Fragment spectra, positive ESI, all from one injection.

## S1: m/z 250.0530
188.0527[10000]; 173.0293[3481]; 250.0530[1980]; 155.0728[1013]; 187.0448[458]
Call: Best ion formula, uncertain: C12H12NO3S+. Estimated probability 0.58. RT 3.2 min.

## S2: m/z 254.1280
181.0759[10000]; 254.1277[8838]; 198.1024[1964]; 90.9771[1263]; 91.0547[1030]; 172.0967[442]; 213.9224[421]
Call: Ion C15H16N3O+, likely [M+H]+ of C15H15N3O; structure open. Estimated probability 0.93. RT 3.2 min.
Chance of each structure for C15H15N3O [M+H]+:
  CCC(=O)NCc1nccc2c1[nH]c1ccccc12 (in silico) 17%
  other 83%

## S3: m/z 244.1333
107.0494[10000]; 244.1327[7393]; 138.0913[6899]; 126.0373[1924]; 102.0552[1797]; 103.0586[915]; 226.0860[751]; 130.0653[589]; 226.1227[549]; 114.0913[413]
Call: Ion C15H18NO2+, likely [M+H]+ of C15H17NO2; structure open. Estimated probability 0.91. RT 3.2 min.
Chance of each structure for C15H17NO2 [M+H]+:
  2-[[(2-hydroxyphenyl)methyl-methylamino]methyl]phenol, CN(Cc1ccccc1O)Cc1ccccc1O 45%
  other 55%

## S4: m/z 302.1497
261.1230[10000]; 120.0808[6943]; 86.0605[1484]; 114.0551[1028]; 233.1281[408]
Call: Best ion formula, uncertain: C16H20N3O3+. Another ion of the same compound would help confirm this. Estimated probability 0.78. RT 3.3 min.

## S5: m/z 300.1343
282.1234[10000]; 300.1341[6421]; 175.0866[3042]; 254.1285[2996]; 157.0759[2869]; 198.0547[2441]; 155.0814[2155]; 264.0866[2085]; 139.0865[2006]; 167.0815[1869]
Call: Ion C16H18N3O3+, likely [M+H]+ of C16H17N3O3; structure open. Likely class: Indoles and derivatives. Estimated probability 0.95. RT 3.4 min.
Chance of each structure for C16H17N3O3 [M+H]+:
  O=C1C2CC3(O)c4ccccc4NC3N2C(=O)C2CCCN12 52%
  other 48%

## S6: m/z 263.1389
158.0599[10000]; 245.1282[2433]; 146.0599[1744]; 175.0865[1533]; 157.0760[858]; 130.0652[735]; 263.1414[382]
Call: The ion is C14H19N2O3+. Estimated probability 0.99. RT 3.5 min.

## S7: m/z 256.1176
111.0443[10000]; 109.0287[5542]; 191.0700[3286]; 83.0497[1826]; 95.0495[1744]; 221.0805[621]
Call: The ion is C12H18NO5+. Estimated probability 1.00. RT 3.6 min.

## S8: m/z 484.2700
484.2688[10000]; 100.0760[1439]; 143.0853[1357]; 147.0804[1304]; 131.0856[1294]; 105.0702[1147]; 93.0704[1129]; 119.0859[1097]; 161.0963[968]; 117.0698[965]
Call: The ion is C28H38NO6+. Estimated probability 0.95. RT 3.6 min.

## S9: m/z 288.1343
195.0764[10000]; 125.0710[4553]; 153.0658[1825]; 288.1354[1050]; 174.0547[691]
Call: The ion is C15H18N3O3+. Estimated probability 1.00. RT 3.7 min.

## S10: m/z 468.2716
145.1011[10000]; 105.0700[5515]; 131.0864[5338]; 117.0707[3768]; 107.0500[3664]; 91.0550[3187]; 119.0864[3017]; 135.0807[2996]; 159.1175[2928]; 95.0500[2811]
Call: The ion is C28H38NO5+. Estimated probability 0.99. RT 3.7 min.
Chance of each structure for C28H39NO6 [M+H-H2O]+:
  Dracolactam B, CC1=CC=CC2OC(CC2O)C(O)C(O)C(C)C=CC=CC=CC(=O)NC(C)CC(O)C=CC=C1 10%
  other 90%

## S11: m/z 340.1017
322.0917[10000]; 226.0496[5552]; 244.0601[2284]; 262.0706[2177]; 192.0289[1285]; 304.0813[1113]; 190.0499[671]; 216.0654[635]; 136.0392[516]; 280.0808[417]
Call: C15H18NO8+ fits the precursor and fragments; [M+H]+ of C15H17NO8. Structure not assigned. RT 3.7 min.

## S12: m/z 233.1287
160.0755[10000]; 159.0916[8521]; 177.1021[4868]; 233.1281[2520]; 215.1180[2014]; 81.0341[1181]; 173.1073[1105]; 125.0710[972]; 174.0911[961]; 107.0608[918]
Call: Ion C13H17N2O2+, likely [M+H]+ of C13H16N2O2; structure open. Estimated probability 0.95. RT 3.7 min.
Chance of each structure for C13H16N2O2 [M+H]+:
  C3:0 Serotonin, CCC(=O)NCCc1c[nH]c2ccc(O)cc12 (in silico) 10%
  other 90%

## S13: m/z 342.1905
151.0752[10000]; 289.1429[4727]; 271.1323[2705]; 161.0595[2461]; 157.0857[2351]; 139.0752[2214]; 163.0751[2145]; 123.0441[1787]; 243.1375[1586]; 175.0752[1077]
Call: Ion C17H28NO6+, likely [M+NH4]+ of C17H24O6; structure open. Estimated probability 0.97. RT 3.8 min.

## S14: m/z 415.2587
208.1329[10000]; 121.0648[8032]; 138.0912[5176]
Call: The ion is C24H35N2O4+. Estimated probability 1.00. RT 3.9 min.

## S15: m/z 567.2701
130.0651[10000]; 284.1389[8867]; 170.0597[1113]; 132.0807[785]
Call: The ion is C32H35N6O4+. Estimated probability 1.00. RT 4.0 min.

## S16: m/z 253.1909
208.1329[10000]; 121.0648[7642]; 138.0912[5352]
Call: The ion is C14H25N2O2+. Estimated probability 1.00. RT 4.0 min.

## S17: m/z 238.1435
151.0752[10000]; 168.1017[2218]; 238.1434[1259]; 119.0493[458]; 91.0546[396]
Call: Ion C13H20NO3+, likely [M+H]+ of C13H19NO3; structure open. Estimated probability 0.97. RT 4.0 min.
Chance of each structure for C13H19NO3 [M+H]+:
  CCCC(=O)NCCc1ccc(O)c(OC)c1 (in silico) 14%
  COc1cc(CCNC(=O)C(C)C)ccc1O (in silico) 5%
  other 81%

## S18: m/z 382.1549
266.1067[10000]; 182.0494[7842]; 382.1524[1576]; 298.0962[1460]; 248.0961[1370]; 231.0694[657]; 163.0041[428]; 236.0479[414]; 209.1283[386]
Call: Ion C16H24N5O4S+, likely [M+H]+ of C16H23N5O4S; structure open. Estimated probability 0.90. RT 4.1 min.
Chance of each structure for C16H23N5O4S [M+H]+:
  CSc1nc(NCC=C(C)CO)c2ncn(C3CC(O)C(CO)O3)c2n1 (in silico) 20%
  other 80%

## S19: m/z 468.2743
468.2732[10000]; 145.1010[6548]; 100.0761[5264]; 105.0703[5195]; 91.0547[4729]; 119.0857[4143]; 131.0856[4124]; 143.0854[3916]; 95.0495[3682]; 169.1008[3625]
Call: The ion is C28H38NO5+. Estimated probability 0.99. RT 4.2 min.
Chance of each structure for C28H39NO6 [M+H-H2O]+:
  Dracolactam B, CC1=CC=CC2OC(CC2O)C(O)C(O)C(C)C=CC=CC=CC(=O)NC(C)CC(O)C=CC=C1 10%
  other 90%

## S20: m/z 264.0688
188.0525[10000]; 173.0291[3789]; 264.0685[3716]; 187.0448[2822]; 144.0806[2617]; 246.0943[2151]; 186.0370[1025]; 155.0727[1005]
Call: Best ion formula, uncertain: C13H14NO3S+. Estimated probability 0.76. RT 4.2 min.

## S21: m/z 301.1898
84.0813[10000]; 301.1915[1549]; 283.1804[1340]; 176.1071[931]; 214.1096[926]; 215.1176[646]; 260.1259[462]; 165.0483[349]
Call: The ion is C18H25N2O2+. Estimated probability 0.97. RT 4.2 min.

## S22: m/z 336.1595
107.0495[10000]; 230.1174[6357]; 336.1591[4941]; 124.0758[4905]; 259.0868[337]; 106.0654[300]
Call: Ion C21H22NO3+, likely [M+H]+ of C21H21NO3; structure open. Estimated probability 1.00. RT 4.3 min.
Chance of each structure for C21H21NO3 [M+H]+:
  2-[[bis[(2-hydroxyphenyl)methyl]amino]methyl]phenol, Oc1ccccc1CN(Cc1ccccc1O)Cc1ccccc1O 47%
  other 53%

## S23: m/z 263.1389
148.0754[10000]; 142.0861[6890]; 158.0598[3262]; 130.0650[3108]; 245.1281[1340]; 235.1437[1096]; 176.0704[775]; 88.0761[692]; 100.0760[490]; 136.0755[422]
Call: The ion is C14H19N2O3+. Estimated probability 1.00. RT 4.3 min.

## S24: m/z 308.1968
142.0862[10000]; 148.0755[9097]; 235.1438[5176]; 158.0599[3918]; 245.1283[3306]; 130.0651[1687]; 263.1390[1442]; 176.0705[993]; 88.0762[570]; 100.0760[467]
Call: Best ion formula, uncertain: C16H26N3O3+. Estimated probability 0.65. RT 4.3 min.

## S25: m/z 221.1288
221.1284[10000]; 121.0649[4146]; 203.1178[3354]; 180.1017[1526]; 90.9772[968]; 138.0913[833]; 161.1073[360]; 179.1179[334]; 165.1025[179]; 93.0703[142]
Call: The ion is C12H17N2O2+. Estimated probability 0.96. RT 4.4 min.

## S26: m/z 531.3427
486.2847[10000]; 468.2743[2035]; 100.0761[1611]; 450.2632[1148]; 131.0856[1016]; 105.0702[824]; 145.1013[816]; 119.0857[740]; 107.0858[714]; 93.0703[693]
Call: The ion is C30H47N2O6+. Estimated probability 0.98. RT 4.4 min.

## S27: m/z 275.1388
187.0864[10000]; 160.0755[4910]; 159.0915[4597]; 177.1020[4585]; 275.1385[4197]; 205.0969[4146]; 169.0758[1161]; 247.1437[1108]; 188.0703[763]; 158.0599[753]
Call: Ion C15H19N2O3+, likely [M+H]+ of C15H18N2O3; structure open. Estimated probability 0.89. RT 4.5 min.

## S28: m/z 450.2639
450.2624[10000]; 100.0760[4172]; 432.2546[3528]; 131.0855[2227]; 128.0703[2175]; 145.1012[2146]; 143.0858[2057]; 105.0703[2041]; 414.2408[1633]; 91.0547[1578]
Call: Best ion formula, uncertain: C28H36NO4+. Estimated probability 0.90. RT 4.5 min.

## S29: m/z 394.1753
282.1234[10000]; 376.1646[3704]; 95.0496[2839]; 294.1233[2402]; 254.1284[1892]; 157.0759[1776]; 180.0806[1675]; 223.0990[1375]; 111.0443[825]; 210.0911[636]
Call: Ion C22H24N3O4+, likely [M+H]+ of C22H23N3O4; structure open. Estimated probability 0.91. RT 4.5 min.

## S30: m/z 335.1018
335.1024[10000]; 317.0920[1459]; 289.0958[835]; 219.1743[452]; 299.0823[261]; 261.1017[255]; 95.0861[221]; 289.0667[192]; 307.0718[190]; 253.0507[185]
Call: The ion is C19H15N2O4+. Estimated probability 0.99. RT 4.6 min.

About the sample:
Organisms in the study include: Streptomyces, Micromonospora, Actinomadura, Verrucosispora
Acquired on: Q Exactive
Extract: ethyl acetate
Medium: medium A1
Time: 7 days
Strain: PTE-025
Method: Q Exactive, C18, positive mode
Material: bacterial culture crude extract
Project: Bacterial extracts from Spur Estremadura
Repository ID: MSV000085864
